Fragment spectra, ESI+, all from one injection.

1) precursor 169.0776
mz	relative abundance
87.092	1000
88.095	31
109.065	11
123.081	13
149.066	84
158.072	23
Unknown. Retention 11.2 min.

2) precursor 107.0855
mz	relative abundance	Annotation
65.039	67	C5H5+ (loss of C3H6)
67.054	45	C5H7+ (loss of C3H4)
76.932	41
79.054	333	C6H7+ (loss of C2H4)
82.024	46
91.054	680	C7H7+ (loss of CH4)
97.008	50
105.070	311
107.086	1000	precursor
Ion formula C8H11+; adduct and structure open. Confidence 1.00. Retention 11.2 min.

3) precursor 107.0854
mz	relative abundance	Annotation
65.039	71	C5H5+ (loss of C3H6)
79.054	307	C6H7+ (loss of C2H4)
81.982	48
91.054	715	C7H7+ (loss of CH4)
97.008	72
105.070	438
107.085	1000	precursor
Ion formula C8H11+; adduct and structure open. Confidence 1.00. Retention 11.5 min.

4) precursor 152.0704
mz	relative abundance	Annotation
58.065	18
79.054	18
82.065	19
93.070	37	C7H9+ (loss of CHNO2)
96.080	25	C6H10N+ (loss of C2O2)
106.065	20
107.086	35
110.060	567	C6H8NO+ (loss of C2H2O)
111.044	26	C6H7O2+ (loss of C2H3N)
134.060	22
135.117	19
142.892	18
152.071	1000	precursor
Ion formula C8H10NO2+; adduct and structure open. Confidence 1.00. Retention 11.5 min.

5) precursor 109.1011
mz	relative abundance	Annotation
53.039	44	C4H5+ (loss of C4H8)
55.055	72	C4H7+ (loss of C4H6)
67.054	907	C5H7+ (loss of C3H6)
67.935	48
79.054	66	C6H7+ (loss of C2H6)
81.033	57
81.070	329	C6H9+ (loss of C2H4)
86.006	49
87.914	26
107.086	57
109.101	1000	precursor
Ion formula C8H13+; adduct and structure open. Confidence 1.00. Retention 11.7 min.

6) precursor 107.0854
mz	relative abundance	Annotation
65.039	96	C5H5+ (loss of C3H6)
67.054	34
71.972	27
79.054	254	C6H7+ (loss of C2H4)
91.054	912	C7H7+ (loss of CH4)
95.049	41
97.007	47
105.070	387
107.085	1000	precursor
Ion formula C8H11+; adduct and structure open. Confidence 1.00. Retention 11.7 min.

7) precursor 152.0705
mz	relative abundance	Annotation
59.073	16
101.025	19
110.060	723	C6H8NO+ (loss of C2H2O)
129.021	28
134.060	25
134.086	17
135.896	21
152.071	1000	precursor
Ion formula C8H10NO2+; adduct and structure open. Confidence 1.00. Retention 11.7 min.

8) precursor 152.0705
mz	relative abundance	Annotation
63.095	17
107.049	22
108.044	21
110.060	593	C6H8NO+ (loss of C2H2O)
129.020	29
134.060	39	C8H8NO+ (loss of H2O)
152.071	1000	precursor
Ion formula C8H10NO2+; adduct and structure open. Confidence 1.00. Retention 11.9 min.

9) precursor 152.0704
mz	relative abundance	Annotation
76.046	13
86.881	15
107.960	21
110.060	597	C6H8NO+ (loss of C2H2O)
111.044	25	C6H7O2+ (loss of C2H3N)
124.040	16
134.060	24
152.071	1000	precursor
Ion formula C8H10NO2+; adduct and structure open. Confidence 1.00. Retention 12.0 min.

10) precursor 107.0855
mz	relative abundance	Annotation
65.039	103	C5H5+ (loss of C3H6)
66.034	77
67.054	56	C5H7+ (loss of C3H4)
79.054	431	C6H7+ (loss of C2H4)
83.000	39
91.054	885	C7H7+ (loss of CH4)
95.049	51
97.008	54
105.070	330
107.086	1000	precursor
Ion formula C8H11+; adduct and structure open. Confidence 1.00. Retention 12.1 min.

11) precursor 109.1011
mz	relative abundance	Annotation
53.039	62	C4H5+ (loss of C4H8)
55.055	72	C4H7+ (loss of C4H6)
67.054	886	C5H7+ (loss of C3H6)
69.070	35
79.054	56	C6H7+ (loss of C2H6)
81.034	94
81.070	318	C6H9+ (loss of C2H4)
86.007	65
109.101	1000	precursor
Ion formula C8H13+; adduct and structure open. Confidence 1.00. Retention 12.1 min.

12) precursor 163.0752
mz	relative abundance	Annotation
79.054	32
91.054	203	C7H7+ (loss of C3H4O2)
102.047	22
107.049	1000	C7H7O+ (loss of C3H4O)
107.085	26
116.966	63
117.070	271	C9H9+ (loss of CH2O2)
118.078	44
119.085	269	C9H11+ (loss of CO2)
121.065	170	C8H9O+ (loss of C2H2O)
121.957	74
135.080	147	C9H11O+ (loss of CO)
139.982	255
148.881	25
163.075	578	precursor
Ion formula C10H11O2+; adduct and structure open. May be an in-source fragment. Confidence 1.00. Retention 12.2 min.

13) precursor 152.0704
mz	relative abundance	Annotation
53.956	13
62.930	14
110.060	632	C6H8NO+ (loss of C2H2O)
124.040	16
124.075	17
129.021	19
134.060	17
152.071	1000	precursor
Ion formula C8H10NO2+; adduct and structure open. Confidence 1.00. Retention 12.2 min.

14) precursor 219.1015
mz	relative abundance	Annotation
91.054	6
107.049	10
117.069	11
145.101	138	C11H13+ (loss of C2H2O3)
146.073	8
155.086	72	C12H11+ (loss of CH2O2 + H2O)
163.075	223	C10H11O2+ (loss of C3H4O)
173.096	286	C12H13O+ (loss of CH2O2)
188.068	7
191.107	246	C12H15O2+ (loss of CO)
219.101	1000	precursor
Ion formula C13H15O3+; adduct and structure open. Confidence 1.00. Retention 12.3 min.
Possible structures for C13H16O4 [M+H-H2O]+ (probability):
- Ibuprofen carboxy acid, CC(Cc1ccc(C(C)C(=O)O)cc1)C(=O)O: 30%
- not listed: 70%

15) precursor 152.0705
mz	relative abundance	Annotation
110.060	670	C6H8NO+ (loss of C2H2O)
111.044	24
124.076	30	C7H10NO+ (loss of CO)
129.020	37
134.060	49	C8H8NO+ (loss of H2O)
152.071	1000	precursor
Ion formula C8H10NO2+; adduct and structure open. Confidence 1.00. Retention 12.3 min.

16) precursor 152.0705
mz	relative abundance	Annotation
89.055	21
101.905	18
110.060	716	C6H8NO+ (loss of C2H2O)
111.044	26
129.021	32
134.060	23
152.071	1000	precursor
Ion formula C8H10NO2+; adduct and structure open. Confidence 1.00. Retention 12.4 min.

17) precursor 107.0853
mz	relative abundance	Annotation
53.039	52	C4H5+ (loss of C4H6)
65.039	67	C5H5+ (loss of C3H6)
79.054	296	C6H7+ (loss of C2H4)
91.054	870	C7H7+ (loss of CH4)
95.049	68
105.070	385
107.085	1000	precursor
Ion formula C8H11+; adduct and structure open. Confidence 1.00. Retention 12.5 min.

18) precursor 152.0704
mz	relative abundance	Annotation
106.065	21
110.060	686	C6H8NO+ (loss of C2H2O)
111.044	29	C6H7O2+ (loss of C2H3N)
119.143	19
131.952	17
134.060	28	C8H8NO+ (loss of H2O)
152.071	1000	precursor
Ion formula C8H10NO2+; adduct and structure open. Confidence 1.00. Retention 12.5 min.

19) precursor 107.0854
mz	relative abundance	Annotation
53.039	47	C4H5+ (loss of C4H6)
65.039	63	C5H5+ (loss of C3H6)
67.055	60	C5H7+ (loss of C3H4)
79.054	390	C6H7+ (loss of C2H4)
91.054	912	C7H7+ (loss of CH4)
105.070	374
107.086	1000	precursor
Ion formula C8H11+; adduct and structure open. Confidence 1.00. Retention 12.6 min.

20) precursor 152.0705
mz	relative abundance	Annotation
58.065	15
67.935	17
101.025	17
107.960	24
110.060	542	C6H8NO+ (loss of C2H2O)
134.060	34	C8H8NO+ (loss of H2O)
152.071	1000	precursor
Ion formula C8H10NO2+; adduct and structure open. Confidence 1.00. Retention 12.7 min.

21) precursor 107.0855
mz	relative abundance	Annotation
56.925	28
65.039	64	C5H5+ (loss of C3H6)
79.054	228	C6H7+ (loss of C2H4)
91.054	695	C7H7+ (loss of CH4)
105.070	352
107.085	1000	precursor
Ion formula C8H11+; adduct and structure open. May be an in-source fragment. Confidence 1.00. Retention 12.7 min.

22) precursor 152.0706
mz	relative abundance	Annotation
74.026	17
95.060	22
110.060	633	C6H8NO+ (loss of C2H2O)
111.044	18
134.060	25	C8H8NO+ (loss of H2O)
152.071	1000	precursor
Ion C8H10NO2+, likely [M+H]+ of C8H9NO2; structure open. Confidence 0.97. Retention 12.8 min.
Possible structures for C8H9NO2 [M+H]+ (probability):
- Acetaminophen, CC(=O)Nc1ccc(O)cc1: 47%
- 3-Acetamidophenol, CC(=O)Nc1cccc(O)c1: 12%
- not listed: 41%

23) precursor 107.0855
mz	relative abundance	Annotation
53.039	36	C4H5+ (loss of C4H6)
65.039	46	C5H5+ (loss of C3H6)
79.054	170	C6H7+ (loss of C2H4)
91.054	718	C7H7+ (loss of CH4)
95.049	42
105.070	335
107.085	1000	precursor
Ion formula C8H11+; adduct and structure open. Confidence 1.00. Retention 12.8 min.

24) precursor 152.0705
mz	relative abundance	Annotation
55.990	18
59.073	33
110.060	705	C6H8NO+ (loss of C2H2O)
129.020	24
134.060	32	C8H8NO+ (loss of H2O)
147.031	19
148.113	21
152.071	1000	precursor
Ion formula C8H10NO2+; adduct and structure open. Confidence 1.00. Retention 12.9 min.

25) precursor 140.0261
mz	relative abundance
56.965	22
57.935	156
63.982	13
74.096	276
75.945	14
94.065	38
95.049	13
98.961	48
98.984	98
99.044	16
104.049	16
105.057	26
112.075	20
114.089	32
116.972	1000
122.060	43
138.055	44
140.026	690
No confident match or formula. Retention 12.9 min.

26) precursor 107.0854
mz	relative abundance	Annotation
53.039	45	C4H5+ (loss of C4H6)
54.033	35
65.039	73	C5H5+ (loss of C3H6)
66.030	30
66.034	50
66.911	27
79.054	250	C6H7+ (loss of C2H4)
91.054	849	C7H7+ (loss of CH4)
95.049	45
105.070	341
107.086	1000	precursor
Ion formula C8H11+; adduct and structure open. Confidence 1.00. Retention 12.9 min.

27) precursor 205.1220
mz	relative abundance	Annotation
65.082	26
89.891	24
101.112	25
105.070	45	C8H9+
107.049	146	C7H7O+ (loss of C6H10O)
113.964	62
117.070	86	C9H9+ (loss of C4H8O2)
119.085	54	C9H11+ (loss of C4H6O2)
131.085	29
131.974	45
132.905	25
149.023	151
159.117	554	C12H15+ (loss of CH2O2)
163.075	1000	C10H11O2+ (loss of C3H6)
177.091	93	C11H13O2+ (loss of C2H4)
187.094	32
189.104	26
205.122	204	precursor
Ion formula C13H17O2+; adduct and structure open. Confidence 1.00. Retention 13.0 min.

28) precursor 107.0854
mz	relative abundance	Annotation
65.039	76	C5H5+ (loss of C3H6)
79.054	338	C6H7+ (loss of C2H4)
91.054	719	C7H7+ (loss of CH4)
105.070	321
107.085	1000	precursor
Ion formula C8H11+; adduct and structure open. Confidence 1.00. Retention 13.1 min.
Possible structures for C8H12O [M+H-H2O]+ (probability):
- 2,5-dimethylcyclohexa-2,4-dien-1-ol, CC1=CC=C(C)C(O)C1: 7%
- 1,5-dimethylcyclohexa-2,4-dien-1-ol, CC1=CC=CC(C)(O)C1: 6%
- 1,4-dimethylcyclohexa-2,4-dien-1-ol, CC1=CCC(C)(O)C=C1: 5%
- not listed: 82%

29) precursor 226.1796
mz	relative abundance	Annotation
57.070	49	C4H9+
69.070	59	C5H9+
81.070	110	C6H9+
83.086	113	C6H11+
92.082	68
95.085	106	C7H11+
97.101	60	C7H13+
107.085	76	C8H11+
117.057	48
121.101	85	C9H13+
132.967	42
139.148	57	C10H19+ (loss of C3H5NO2)
163.148	249	C12H19+ (loss of CH5NO2)
173.132	76	C13H17+ (loss of 2 H2O + NH3)
180.175	424	C12H22N+ (loss of CH2O2)
181.159	69	C12H21O+ (loss of CH3NO)
198.185	108	C12H24NO+ (loss of CO)
226.180	1000	precursor
Ion formula C13H24NO2+; adduct and structure open. Confidence 1.00. Retention 13.4 min.

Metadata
Sample origin: Homo sapiens
This injection: material: plasma (reference material SRM 1950); method: LC-MS/MS positive, data-dependent MS2 setting IE1
Study: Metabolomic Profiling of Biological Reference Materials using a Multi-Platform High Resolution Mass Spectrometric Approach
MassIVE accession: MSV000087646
